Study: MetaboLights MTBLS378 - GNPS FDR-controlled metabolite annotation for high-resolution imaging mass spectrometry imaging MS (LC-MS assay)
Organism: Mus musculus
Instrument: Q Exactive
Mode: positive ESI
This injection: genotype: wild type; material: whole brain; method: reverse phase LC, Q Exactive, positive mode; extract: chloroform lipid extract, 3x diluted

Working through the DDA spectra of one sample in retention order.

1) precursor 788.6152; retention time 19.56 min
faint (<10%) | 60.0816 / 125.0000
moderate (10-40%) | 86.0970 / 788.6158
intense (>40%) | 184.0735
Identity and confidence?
Fragments are those of a phosphatidylcholine. Mass fits PC 36:1, C44H86NO8P, as [M+H]+.
Fragment ions: 86.0970 = C5H12N+ | 125.0000 = C2H6O4P+ | 788.6158 = precursor

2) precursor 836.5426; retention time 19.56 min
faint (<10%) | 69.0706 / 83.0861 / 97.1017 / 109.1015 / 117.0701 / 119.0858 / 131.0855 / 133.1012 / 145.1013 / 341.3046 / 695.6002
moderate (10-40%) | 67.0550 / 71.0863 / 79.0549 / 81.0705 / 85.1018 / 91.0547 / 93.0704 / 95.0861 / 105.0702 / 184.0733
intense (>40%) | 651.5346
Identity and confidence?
[M+H]+ of PS 40:6, C46H78NO10P (rule-based lipid annotation).
Fragment ions: 67.0550 = C5H7+ | 69.0706 = C5H9+ | 71.0863 = C5H11+ | 79.0549 = C6H7+ | 81.0705 = C6H9+ | 83.0861 = C6H11+ | 85.1018 = C6H13+ | 91.0547 = C7H7+ | 93.0704 = C7H9+ | 95.0861 = C7H11+ | 97.1017 = C7H13+ | 105.0702 = C8H9+ | 109.1015 = C8H13+ | 117.0701 = C9H9+ | 119.0858 = C9H11+ | 131.0855 = C10H11+ | 133.1012 = C10H13+ | 145.1013 = C11H13+

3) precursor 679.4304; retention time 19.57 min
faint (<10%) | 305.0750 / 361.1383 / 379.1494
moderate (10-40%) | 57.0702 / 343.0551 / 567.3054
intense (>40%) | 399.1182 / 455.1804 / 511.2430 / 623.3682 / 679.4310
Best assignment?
Unassigned.

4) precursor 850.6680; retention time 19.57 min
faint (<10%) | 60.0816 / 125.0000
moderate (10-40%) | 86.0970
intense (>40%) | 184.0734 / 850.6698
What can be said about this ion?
Level 3: PC O-42:5 | C50H92NO7P | [M+H]+. Sum composition; the individual chains are not resolved.
Fragment ions: 86.0970 = C5H12N+ | 125.0000 = C2H6O4P+ | 850.6698 = precursor

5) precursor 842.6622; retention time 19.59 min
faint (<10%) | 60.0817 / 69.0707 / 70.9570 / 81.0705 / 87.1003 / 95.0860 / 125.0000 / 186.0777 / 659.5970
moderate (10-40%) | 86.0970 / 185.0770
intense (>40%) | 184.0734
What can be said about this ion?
Level 3: PC 40:2 | C48H92NO8P | [M+H]+. Sum composition; the individual chains are not resolved.
Fragment ions: 86.0970 = C5H12N+ | 125.0000 = C2H6O4P+

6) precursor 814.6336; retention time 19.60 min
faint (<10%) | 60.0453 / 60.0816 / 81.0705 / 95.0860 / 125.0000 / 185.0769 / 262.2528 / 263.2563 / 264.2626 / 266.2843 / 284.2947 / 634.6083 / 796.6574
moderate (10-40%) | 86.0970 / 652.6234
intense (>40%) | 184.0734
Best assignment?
[M+H]+ of PC 38:2, C46H88NO8P (rule-based lipid annotation). Only the total of carbons and double bonds is known.
Fragment ions: 86.0970 = C5H12N+ | 125.0000 = C2H6O4P+ | 266.2843 = C18H36N+

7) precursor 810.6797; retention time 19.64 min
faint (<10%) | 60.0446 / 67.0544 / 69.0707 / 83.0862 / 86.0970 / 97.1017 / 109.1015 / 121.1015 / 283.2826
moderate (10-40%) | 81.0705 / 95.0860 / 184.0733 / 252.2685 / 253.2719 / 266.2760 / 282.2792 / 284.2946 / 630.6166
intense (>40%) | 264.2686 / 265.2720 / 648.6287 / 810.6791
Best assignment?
Level 3: HexCer 18:1;O2/24:1 | C48H91NO8 | [M+H]+.
Fragment ions: 60.0446 = C2H6NO+ | 67.0544 = C5H7+ | 69.0707 = C5H9+ | 81.0705 = C6H9+ | 83.0862 = C6H11+ | 95.0860 = C7H11+ | 97.1017 = C7H13+ | 109.1015 = C8H13+ | 121.1015 = C9H13+ | 264.2686 = C18H34N+ | 282.2792 = C18H36NO+ | 810.6791 = precursor

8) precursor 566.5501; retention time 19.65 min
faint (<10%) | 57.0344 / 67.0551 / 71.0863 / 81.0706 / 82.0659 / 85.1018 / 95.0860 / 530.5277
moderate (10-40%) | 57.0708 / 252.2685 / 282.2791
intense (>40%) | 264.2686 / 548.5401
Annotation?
ceramide; Cer 18:1;O2/18:0; C36H71NO3; [M+H]+.
Fragment ions: 57.0344 = C3H5O+ | 57.0708 = C4H9+ | 71.0863 = C5H11+ | 85.1018 = C6H13+ | 264.2686 = C18H34N+ | 548.5401 = C36H70NO2+

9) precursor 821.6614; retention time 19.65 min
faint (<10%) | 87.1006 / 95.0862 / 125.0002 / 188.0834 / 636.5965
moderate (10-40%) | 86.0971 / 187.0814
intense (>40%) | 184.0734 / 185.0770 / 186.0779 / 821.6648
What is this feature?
Unassigned.

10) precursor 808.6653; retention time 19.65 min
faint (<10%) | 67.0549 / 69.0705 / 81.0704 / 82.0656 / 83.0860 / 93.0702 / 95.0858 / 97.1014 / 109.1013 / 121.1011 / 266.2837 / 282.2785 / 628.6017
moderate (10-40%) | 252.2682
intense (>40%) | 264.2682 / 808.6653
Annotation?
Fragments are those of a hexosylceramide. Mass fits HexCer 18:1;O2/24:2, C48H89NO8, as [M+H]+. Double-bond positions are not determined.
Fragment ions: 81.0704 = C6H9+ | 95.0858 = C7H11+ | 808.6653 = precursor

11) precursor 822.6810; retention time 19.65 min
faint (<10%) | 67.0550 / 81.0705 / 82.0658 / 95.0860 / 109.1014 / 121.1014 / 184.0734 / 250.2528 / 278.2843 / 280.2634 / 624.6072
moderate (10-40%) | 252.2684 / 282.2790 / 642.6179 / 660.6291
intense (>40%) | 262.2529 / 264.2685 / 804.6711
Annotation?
[M+H]+ of HexCer 43:3;O2, C49H91NO8 (rule-based lipid annotation). Only the total of carbons and double bonds is known.
Fragment ions: 81.0705 = C6H9+ | 95.0860 = C7H11+ | 262.2529 = C18H32N+ | 660.6291 = C43H82NO3+ | 804.6711 = C49H90NO7+

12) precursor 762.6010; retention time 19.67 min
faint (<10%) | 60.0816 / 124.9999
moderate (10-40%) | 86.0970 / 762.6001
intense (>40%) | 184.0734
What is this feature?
Fragments are those of a phosphatidylcholine. Mass fits PC 34:0, C42H84NO8P, as [M+H]+.
Fragment ions: 86.0970 = C5H12N+ | 124.9999 = C2H6O4P+ | 762.6001 = precursor

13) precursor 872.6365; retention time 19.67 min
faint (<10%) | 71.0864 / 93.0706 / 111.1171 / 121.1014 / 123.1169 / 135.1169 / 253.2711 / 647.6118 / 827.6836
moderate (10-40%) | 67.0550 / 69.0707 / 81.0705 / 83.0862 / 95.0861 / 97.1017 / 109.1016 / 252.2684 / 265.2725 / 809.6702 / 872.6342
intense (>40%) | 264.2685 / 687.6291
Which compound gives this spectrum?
[M+H]+ of PS 42:2, C48H90NO10P (rule-based lipid annotation).
Fragment ions: 67.0550 = C5H7+ | 69.0707 = C5H9+ | 71.0864 = C5H11+ | 81.0705 = C6H9+ | 83.0862 = C6H11+ | 93.0706 = C7H9+ | 95.0861 = C7H11+ | 97.1017 = C7H13+ | 109.1016 = C8H13+ | 111.1171 = C8H15+ | 121.1014 = C9H13+ | 123.1169 = C9H15+ | 135.1169 = C10H15+ | 647.6118 = C39H84O4P+ | 687.6291 = C45H83O4+ | 872.6342 = precursor

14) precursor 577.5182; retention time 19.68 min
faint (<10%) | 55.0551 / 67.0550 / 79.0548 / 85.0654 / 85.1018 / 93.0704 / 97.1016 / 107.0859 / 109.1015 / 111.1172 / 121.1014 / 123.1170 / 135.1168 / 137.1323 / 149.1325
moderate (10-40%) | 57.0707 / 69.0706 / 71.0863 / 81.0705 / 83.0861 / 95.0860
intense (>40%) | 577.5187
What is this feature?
Composition C37H69O4+; not identified further. Class: Glycerolipids.
Fragment ions: 55.0551 = C4H7+ | 57.0707 = C4H9+ | 67.0550 = C5H7+ | 69.0706 = C5H9+ | 71.0863 = C5H11+ | 79.0548 = C6H7+ | 81.0705 = C6H9+ | 83.0861 = C6H11+ | 85.1018 = C6H13+ | 93.0704 = C7H9+ | 95.0860 = C7H11+ | 97.1016 = C7H13+ | 107.0859 = C8H11+ | 109.1015 = C8H13+ | 111.1172 = C8H15+ | 121.1014 = C9H13+ | 123.1170 = C9H15+ | 135.1168 = C10H15+ | 137.1323 = C10H17+ | 149.1325 = C11H17+ | 577.5187 = precursor

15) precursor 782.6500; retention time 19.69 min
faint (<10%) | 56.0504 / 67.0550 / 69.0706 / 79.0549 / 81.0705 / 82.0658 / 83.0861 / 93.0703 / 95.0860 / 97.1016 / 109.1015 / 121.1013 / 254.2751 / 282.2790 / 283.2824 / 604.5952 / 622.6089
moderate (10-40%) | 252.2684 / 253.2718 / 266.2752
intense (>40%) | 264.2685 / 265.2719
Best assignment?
HexCer 18:1;O2/22:1, C46H87NO8, [M+H]+; hexosylceramide by its class-specific fragments. Double-bond positions are not determined.
Fragment ions: 67.0550 = C5H7+ | 69.0706 = C5H9+ | 81.0705 = C6H9+ | 83.0861 = C6H11+ | 93.0703 = C7H9+ | 95.0860 = C7H11+ | 97.1016 = C7H13+ | 121.1013 = C9H13+

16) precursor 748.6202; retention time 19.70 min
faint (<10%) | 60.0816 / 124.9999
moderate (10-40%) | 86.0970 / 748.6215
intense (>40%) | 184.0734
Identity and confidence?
Level 3: PC O-34:0 | C42H86NO7P | [M+H]+.
Fragment ions: 86.0970 = C5H12N+ | 124.9999 = C2H6O4P+ | 748.6215 = precursor

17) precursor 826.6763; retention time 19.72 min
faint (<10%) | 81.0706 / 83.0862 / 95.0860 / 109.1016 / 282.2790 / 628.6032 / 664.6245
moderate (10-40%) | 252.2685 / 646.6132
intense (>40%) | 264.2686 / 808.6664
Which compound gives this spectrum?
Lipid HexCer 42:2;O3 (C48H91NO9, [M+H]+); chains and positions are not fixed.
Fragment ions: 95.0860 = C7H11+ | 264.2686 = C18H34N+ | 646.6132 = C42H80NO3+ | 664.6245 = C42H82NO4+ | 808.6664 = C48H90NO8+

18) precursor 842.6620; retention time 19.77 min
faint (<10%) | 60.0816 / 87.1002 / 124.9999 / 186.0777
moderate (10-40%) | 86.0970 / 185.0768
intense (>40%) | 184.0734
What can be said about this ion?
[M+H]+ of PC 40:2, C48H92NO8P (rule-based lipid annotation). Sum composition; the individual chains are not resolved.
Fragment ions: 86.0970 = C5H12N+ | 124.9999 = C2H6O4P+

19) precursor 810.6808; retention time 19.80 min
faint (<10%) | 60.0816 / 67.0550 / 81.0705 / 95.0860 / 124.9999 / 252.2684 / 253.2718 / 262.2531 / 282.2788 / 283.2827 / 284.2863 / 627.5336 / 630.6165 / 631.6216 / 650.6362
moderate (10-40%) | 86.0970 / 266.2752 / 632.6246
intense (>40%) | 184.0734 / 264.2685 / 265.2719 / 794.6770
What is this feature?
HexCer 18:1;O2/24:1, C48H91NO8, [M+H]+; hexosylceramide by its class-specific fragments. Double-bond positions are not determined.
Fragment ions: 631.6216 = C46H79+

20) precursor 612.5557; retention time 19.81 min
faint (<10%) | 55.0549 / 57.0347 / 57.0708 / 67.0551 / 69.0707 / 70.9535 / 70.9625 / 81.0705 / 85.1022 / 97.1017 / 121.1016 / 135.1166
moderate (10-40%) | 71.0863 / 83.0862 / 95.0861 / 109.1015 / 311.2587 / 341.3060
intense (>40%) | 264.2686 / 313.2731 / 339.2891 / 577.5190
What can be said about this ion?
Composition C37H74NO5+; not identified further. Class: Glycerolipids.
Fragment ions: 57.0347 = C3H5O+ | 57.0708 = C4H9+ | 67.0551 = C5H7+ | 69.0707 = C5H9+ | 71.0863 = C5H11+ | 81.0705 = C6H9+ | 83.0862 = C6H11+ | 85.1022 = C6H13+ | 95.0861 = C7H11+ | 97.1017 = C7H13+ | 109.1015 = C8H13+ | 121.1016 = C9H13+ | 135.1166 = C10H15+ | 264.2686 = C18H34N+ | 311.2587 = C19H35O3+ | 341.3060 = C21H41O3+ | 577.5190 = C37H69O4+

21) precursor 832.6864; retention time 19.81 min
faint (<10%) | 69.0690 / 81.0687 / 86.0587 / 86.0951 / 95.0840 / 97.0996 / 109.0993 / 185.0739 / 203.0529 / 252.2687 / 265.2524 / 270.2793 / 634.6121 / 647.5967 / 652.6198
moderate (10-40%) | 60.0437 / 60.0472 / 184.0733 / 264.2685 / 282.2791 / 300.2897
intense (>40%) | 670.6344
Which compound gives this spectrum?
No confident match or formula.

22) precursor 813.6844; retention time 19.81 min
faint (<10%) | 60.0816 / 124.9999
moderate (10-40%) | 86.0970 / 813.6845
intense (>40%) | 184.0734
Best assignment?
Fragments are those of a sphingomyelin. Mass fits SM 42:2;O2, C47H93N2O6P, as [M+H]+. Sum composition; the individual chains are not resolved.
Fragment ions: 86.0970 = C5H12N+ | 124.9999 = C2H6O4P+ | 813.6845 = precursor

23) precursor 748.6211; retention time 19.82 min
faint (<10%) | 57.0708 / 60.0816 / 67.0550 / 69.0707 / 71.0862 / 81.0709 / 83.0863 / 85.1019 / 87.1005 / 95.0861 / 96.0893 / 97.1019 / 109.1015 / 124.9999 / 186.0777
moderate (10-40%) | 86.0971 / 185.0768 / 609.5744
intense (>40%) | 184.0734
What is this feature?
ether phosphatidylcholine; PC O-34:0; C42H86NO7P; [M+H]+. Sum composition; the individual chains are not resolved.
Fragment ions: 57.0708 = C4H9+ | 71.0862 = C5H11+ | 81.0709 = C6H9+ | 85.1019 = C6H13+ | 86.0971 = C5H12N+ | 95.0861 = C7H11+ | 109.1015 = C8H13+ | 124.9999 = C2H6O4P+

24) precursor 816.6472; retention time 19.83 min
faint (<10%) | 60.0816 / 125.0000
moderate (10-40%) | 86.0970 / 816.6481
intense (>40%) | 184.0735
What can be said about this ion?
Fragments are those of a phosphatidylcholine. Mass fits PC 38:1, C46H90NO8P, as [M+H]+. Sum composition; the individual chains are not resolved.
Fragment ions: 86.0970 = C5H12N+ | 125.0000 = C2H6O4P+ | 816.6481 = precursor

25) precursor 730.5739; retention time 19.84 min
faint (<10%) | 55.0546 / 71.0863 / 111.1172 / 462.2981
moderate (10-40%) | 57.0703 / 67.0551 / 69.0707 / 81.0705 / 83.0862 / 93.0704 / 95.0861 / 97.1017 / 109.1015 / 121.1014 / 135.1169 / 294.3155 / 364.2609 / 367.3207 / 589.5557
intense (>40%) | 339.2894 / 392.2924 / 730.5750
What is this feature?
Lipid PE O-36:2 (C41H80NO7P, [M+H]+); chains and positions are not fixed.
Fragment ions: 55.0546 = C4H7+ | 57.0703 = C4H9+ | 67.0551 = C5H7+ | 69.0707 = C5H9+ | 71.0863 = C5H11+ | 81.0705 = C6H9+ | 83.0862 = C6H11+ | 93.0704 = C7H9+ | 95.0861 = C7H11+ | 97.1017 = C7H13+ | 109.1015 = C8H13+ | 111.1172 = C8H15+ | 121.1014 = C9H13+ | 135.1169 = C10H15+ | 339.2894 = C21H39O3+ | 364.2609 = C22H36O4+• | 367.3207 = C23H43O3+ | 392.2924 = C20H43NO4P+ | 462.2981 = C23H45NO6P+ | 589.5557 = C39H73O3+ | 730.5750 = precursor
